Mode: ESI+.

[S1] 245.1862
55.0547 <6>[C4H7+ (C8H18N2O3 lost)] 70.0654 <5>[C4H8N+ (C8H17NO3 lost)] 72.0810 <100>[C4H10N+ (C8H15NO3 lost)] 73.0844 <2> 86.0965 <54>[C5H12N+ (C7H13NO3 lost)] 87.0997 <2> 146.1175 <63>[C7H16NO2+ (C5H9NO lost)] 147.1205 <2> 185.1655 <2> 245.1855 <2>[C12H25N2O3+ precursor]
Interpretation: C12H25N2O3+; most likely C12H24N2O3 as [M+H]+. No structure assigned. Class: Carboxylic acids and derivatives. Observed at 2.7 min.

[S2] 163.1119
79.0544 <18>[C6H7+ (C5H8O lost)] 81.0700 <7>[C6H9+ (C5H6O lost)] 91.0542 <6>[C7H7+ (C4H8O lost)] 93.0698 <23>[C7H9+ (C4H6O lost)] 107.0854 <18>[C8H11+ (C3H4O lost)] 119.0855 <28>[C9H11+ (C2H4O lost)] 135.1167 <36>[C10H15+ (CO lost)] 139.9819 <5> 145.1010 <15>[C11H13+ (H2O lost)] 163.1117 <100>[C11H15O+ precursor]
Interpretation: The ion is C11H15O+. Observed at 2.7 min.

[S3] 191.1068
79.0544 <13>[C6H7+ (C6H8O2 lost)] 117.0698 <13>[C9H9+ (C3H6O2 lost)] 131.0854 <81>[C10H11+ (C2H4O2 lost)] 135.1167 <25>[C10H15+ (C2O2 lost)] 145.1012 <54>[C11H13+ (CH2O2 lost)] 147.0802 <16>[C10H11O+ (C2H4O lost)] 149.0961 <50>[C10H13O+ (C2H2O lost)] 163.1118 <100>[C11H15O+ (CO lost)] 173.0958 <24>[C12H13O+ (H2O lost)] 191.1064 <87>[C12H15O2+ precursor]
Interpretation: The ion is C12H15O2+. May be an in-source fragment. Observed at 2.7 min.

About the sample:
Organism or sample type: Rattus
Acquired on: Q Exactive
Preparation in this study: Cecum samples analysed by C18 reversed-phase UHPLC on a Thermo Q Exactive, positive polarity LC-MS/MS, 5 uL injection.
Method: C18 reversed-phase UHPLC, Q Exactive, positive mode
Material: cecum
Dataset: SEED - Rat Cecum
Repository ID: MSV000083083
